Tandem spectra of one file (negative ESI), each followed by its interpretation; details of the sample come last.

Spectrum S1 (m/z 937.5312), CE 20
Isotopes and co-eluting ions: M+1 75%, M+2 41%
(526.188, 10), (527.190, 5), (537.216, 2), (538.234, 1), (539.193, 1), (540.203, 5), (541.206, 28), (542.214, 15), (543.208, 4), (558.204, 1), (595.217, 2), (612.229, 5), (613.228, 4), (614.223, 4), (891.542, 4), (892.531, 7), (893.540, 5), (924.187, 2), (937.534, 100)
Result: Not annotated. tR 335 s.

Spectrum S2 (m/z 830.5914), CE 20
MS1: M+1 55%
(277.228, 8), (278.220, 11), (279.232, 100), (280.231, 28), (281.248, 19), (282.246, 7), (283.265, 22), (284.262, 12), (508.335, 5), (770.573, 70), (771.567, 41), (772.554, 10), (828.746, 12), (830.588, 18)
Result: Level 3: PC 36:2 | C44H84NO8P | [M+HCOO]-. tR 281 s.
Assigned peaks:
- m/z 830.588 C45H85NO10P- (precursor)
- m/z 281.248 C18H33O2-
- m/z 279.232 C18H31O2-

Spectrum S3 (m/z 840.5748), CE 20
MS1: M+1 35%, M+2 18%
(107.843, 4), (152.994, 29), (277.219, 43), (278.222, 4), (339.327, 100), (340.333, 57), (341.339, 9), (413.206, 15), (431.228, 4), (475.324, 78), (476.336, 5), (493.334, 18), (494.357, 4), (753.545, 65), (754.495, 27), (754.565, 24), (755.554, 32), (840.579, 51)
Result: Likely formula C46H84NO10P ([M-H]-, ion C46H83NO10P-). Confidence 0.99. tR 293 s.
Assigned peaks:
- m/z 840.579 C46H83NO10P- (precursor)
- m/z 754.495 C45H71O7P-•
- m/z 753.545 C43H78O8P- (C3H5NO2 lost)
- m/z 493.334 C28H48NO4P-•
- m/z 476.336 C28H46NO5-
- m/z 339.327 C22H43O2-

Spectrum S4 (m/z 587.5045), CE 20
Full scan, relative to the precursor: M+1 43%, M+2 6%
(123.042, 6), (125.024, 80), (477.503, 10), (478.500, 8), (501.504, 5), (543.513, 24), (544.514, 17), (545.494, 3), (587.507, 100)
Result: Likely formula C38H68O4 ([M-H]-, ion C38H67O4-). Confidence 0.96. tR 361 s.
Assigned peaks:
- m/z 587.507 C38H67O4- (precursor)
- m/z 545.494 C36H65O3- (C2H2O lost)
- m/z 543.513 C37H67O2- (CO2 lost)
- m/z 501.504 C35H65O- (C3H2O3 lost)
- m/z 125.024 C6H5O3-
Structure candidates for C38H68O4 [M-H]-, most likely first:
- CCCCCCCCCCCCCCCCCCCCCCCCCCCCCCCC(=O)c1c(O)cc(O)cc1O (in silico) 10%
- other 90%

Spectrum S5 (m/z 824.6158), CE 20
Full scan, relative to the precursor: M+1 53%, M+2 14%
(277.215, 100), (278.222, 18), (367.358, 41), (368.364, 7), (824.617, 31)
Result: phosphatidylethanolamine; PE 18:3_24:0; C47H88NO8P; [M-H]-. tR 347 s.
Assigned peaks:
- m/z 824.617 C47H87NO8P- (precursor)
- m/z 367.358 C24H47O2-

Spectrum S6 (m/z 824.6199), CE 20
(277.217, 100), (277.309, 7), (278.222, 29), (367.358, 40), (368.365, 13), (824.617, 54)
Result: Likely formula C47H88NO8P ([M-H]-, ion C47H87NO8P-). Confidence 1.00. tR 346 s.
Assigned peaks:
- m/z 824.617 C47H87NO8P- (precursor)
- m/z 367.358 C24H47O2-

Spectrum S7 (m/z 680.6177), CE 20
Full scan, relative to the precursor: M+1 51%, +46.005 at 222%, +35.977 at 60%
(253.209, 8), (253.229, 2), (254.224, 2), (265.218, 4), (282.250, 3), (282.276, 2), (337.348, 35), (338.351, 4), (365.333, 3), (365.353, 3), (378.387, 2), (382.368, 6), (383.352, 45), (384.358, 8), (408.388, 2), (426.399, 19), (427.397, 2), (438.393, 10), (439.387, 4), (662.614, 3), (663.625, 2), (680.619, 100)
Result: Likely formula C42H83NO5 ([M-H]-, ion C42H82NO5-). Likely class: Sphingolipids. Confidence 0.97. tR 345 s.
Assigned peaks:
- m/z 680.619 C42H82NO5- (precursor)
- m/z 438.393 C27H52NO3-
- m/z 383.352 C24H47O3-
- m/z 382.368 C24H48NO2-
- m/z 337.348 C23H45O-
- m/z 265.218 C17H29O2-

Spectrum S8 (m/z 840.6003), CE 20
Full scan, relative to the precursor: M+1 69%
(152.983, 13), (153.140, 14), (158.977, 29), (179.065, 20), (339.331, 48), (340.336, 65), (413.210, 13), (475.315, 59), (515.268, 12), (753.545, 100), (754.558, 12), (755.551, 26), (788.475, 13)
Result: Unassigned. tR 346 s.

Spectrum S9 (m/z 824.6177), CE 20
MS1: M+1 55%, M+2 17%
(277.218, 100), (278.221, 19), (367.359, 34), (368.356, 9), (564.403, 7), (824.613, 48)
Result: Likely formula C47H88NO8P ([M-H]-, ion C47H87NO8P-). Confidence 1.00. tR 349 s.
Assigned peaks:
- m/z 824.613 C47H87NO8P- (precursor)
- m/z 564.403 C29H59NO7P-
- m/z 367.359 C24H47O2-

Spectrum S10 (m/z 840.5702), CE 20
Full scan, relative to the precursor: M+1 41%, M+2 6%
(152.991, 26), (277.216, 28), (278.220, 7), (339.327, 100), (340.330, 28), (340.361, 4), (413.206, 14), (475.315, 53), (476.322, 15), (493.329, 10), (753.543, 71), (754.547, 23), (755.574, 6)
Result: Likely formula C46H84NO10P ([M-H]-, ion C46H83NO10P-). Likely class: Glycerophospholipids. Confidence 0.94. tR 295 s.
Assigned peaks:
- m/z 753.543 C43H78O8P- (C3H5NO2 lost)
- m/z 493.329 C25H50O7P-
- m/z 339.327 C22H43O2-

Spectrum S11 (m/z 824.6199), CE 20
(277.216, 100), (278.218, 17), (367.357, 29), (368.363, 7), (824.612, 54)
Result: phosphatidylethanolamine; PE 18:3_24:0; C47H88NO8P; [M-H]-. tR 345 s.
Assigned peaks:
- m/z 824.612 C47H87NO8P- (precursor)
- m/z 367.357 C24H47O2-

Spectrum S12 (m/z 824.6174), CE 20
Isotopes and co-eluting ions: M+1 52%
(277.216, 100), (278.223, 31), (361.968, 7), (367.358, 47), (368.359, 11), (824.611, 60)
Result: PE 18:3_24:0, C47H88NO8P, [M-H]- (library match). tR 349 s.
Assigned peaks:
- m/z 824.611 C47H87NO8P- (precursor)
- m/z 367.358 C24H47O2-

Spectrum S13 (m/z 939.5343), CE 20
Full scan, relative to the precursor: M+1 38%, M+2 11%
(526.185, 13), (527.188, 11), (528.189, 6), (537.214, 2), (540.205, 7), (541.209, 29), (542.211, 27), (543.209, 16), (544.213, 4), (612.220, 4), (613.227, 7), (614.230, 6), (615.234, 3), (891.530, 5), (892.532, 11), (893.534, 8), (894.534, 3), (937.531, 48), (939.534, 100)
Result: Unknown. tR 314 s.

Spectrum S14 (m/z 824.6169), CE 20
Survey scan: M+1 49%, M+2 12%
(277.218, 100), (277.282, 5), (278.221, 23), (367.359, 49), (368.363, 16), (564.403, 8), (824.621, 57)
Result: phosphatidylethanolamine; PE 18:3_24:0; C47H88NO8P; [M-H]-. Chain lengths come from the fragments; sn-positions and double-bond positions are open. tR 348 s.
Assigned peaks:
- m/z 824.621 C47H87NO8P- (precursor)
- m/z 564.403 C29H59NO7P-
- m/z 367.359 C24H47O2-

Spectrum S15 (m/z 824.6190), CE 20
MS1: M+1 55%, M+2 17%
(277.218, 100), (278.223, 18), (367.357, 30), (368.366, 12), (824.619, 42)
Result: Level 3: PE 18:3_24:0 | C47H88NO8P | [M-H]-. tR 349 s.
Assigned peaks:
- m/z 824.619 C47H87NO8P- (precursor)
- m/z 367.357 C24H47O2-

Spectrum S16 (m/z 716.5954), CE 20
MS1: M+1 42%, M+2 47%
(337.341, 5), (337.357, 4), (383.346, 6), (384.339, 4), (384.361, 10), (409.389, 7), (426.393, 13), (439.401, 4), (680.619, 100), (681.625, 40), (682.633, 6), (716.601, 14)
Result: Likely formula C42H83NO5 ([M+Cl]-, ion C42H83ClNO5-). Confidence 0.92. tR 346 s.
Assigned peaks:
- m/z 716.601 C42H83ClNO5- (precursor)
- m/z 680.619 C42H82NO5- (HCl lost)
- m/z 426.393 C26H52NO3-
- m/z 384.339 C24H47ClN-
- m/z 383.346 C25H48Cl-

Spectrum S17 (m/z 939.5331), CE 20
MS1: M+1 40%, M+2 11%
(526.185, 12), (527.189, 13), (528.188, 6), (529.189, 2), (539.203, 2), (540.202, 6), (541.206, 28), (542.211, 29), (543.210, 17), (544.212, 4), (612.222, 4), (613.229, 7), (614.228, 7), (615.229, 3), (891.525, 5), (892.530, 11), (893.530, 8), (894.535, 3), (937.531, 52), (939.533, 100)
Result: Not annotated. tR 316 s.

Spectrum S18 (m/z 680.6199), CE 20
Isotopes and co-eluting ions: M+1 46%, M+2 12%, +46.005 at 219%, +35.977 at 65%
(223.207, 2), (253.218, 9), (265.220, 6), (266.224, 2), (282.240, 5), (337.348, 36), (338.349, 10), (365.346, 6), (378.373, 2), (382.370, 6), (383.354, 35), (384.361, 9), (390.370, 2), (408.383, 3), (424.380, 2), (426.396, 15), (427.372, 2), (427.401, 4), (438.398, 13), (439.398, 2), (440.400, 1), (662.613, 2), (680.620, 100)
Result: Likely formula C42H83NO5 ([M-H]-, ion C42H82NO5-). Confidence 0.99. tR 341 s.
Assigned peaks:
- m/z 680.620 C42H82NO5- (precursor)
- m/z 426.396 C26H52NO3-
- m/z 424.380 C26H50NO3-
- m/z 408.383 C26H50NO2-
- m/z 383.354 C24H47O3-
- m/z 378.373 C25H48NO-
- m/z 337.348 C23H45O-
- m/z 223.207 C15H27O-

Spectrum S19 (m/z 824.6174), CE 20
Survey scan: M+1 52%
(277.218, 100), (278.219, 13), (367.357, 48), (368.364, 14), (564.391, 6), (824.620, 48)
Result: Likely formula C47H88NO8P ([M-H]-, ion C47H87NO8P-). Confidence 1.00. tR 350 s.
Assigned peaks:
- m/z 824.620 C47H87NO8P- (precursor)
- m/z 367.357 C24H47O2-

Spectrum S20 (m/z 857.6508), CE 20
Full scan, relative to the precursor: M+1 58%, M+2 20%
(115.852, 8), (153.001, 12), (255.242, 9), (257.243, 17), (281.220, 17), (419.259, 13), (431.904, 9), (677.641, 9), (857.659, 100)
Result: No annotation. tR 351 s.

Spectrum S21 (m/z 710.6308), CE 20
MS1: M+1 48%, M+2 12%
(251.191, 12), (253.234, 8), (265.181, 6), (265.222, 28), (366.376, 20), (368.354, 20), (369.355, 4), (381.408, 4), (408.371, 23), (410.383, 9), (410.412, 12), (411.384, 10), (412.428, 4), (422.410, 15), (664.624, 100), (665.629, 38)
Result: Ion formula C43H84NO6-; adduct and structure open. Likely class: Sphingolipids. Confidence 0.99. tR 357 s.
Assigned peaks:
- m/z 664.624 C42H82NO4- (CH2O2 lost)
- m/z 411.384 C26H51O3-
- m/z 368.354 C23H46NO2-
- m/z 265.181 C16H25O3-

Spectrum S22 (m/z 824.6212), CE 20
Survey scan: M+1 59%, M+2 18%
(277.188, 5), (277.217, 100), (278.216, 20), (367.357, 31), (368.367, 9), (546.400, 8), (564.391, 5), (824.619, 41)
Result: [M-H]- of PE 18:3_24:0, C47H88NO8P (rule-based lipid annotation). Chain lengths come from the fragments; sn-positions and double-bond positions are open. tR 350 s.
Assigned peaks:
- m/z 824.619 C47H87NO8P- (precursor)
- m/z 367.357 C24H47O2-

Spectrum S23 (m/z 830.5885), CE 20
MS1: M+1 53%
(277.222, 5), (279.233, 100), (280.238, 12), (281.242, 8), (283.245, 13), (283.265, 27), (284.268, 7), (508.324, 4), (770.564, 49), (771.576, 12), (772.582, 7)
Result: Level 3: PC 18:0_18:2 | C44H84NO8P | [M+HCOO]-. Chain lengths come from the fragments; sn-positions and double-bond positions are open. tR 281 s.
Assigned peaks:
- m/z 772.582 C43H83NO8P- (C2H2O2 lost)
- m/z 771.576 C43H82NO8P-•
- m/z 283.265 C18H35O2-
- m/z 279.233 C18H31O2-

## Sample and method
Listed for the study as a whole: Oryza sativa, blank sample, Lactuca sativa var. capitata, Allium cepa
MS platform: Waters Xevo G2 Q-Tof
Run details: cultivar: Hakujugemu; tissue: leaf, stem; organism: Momordica charantia var. pavel; growth med: soil (promix and vermiculite)
Project: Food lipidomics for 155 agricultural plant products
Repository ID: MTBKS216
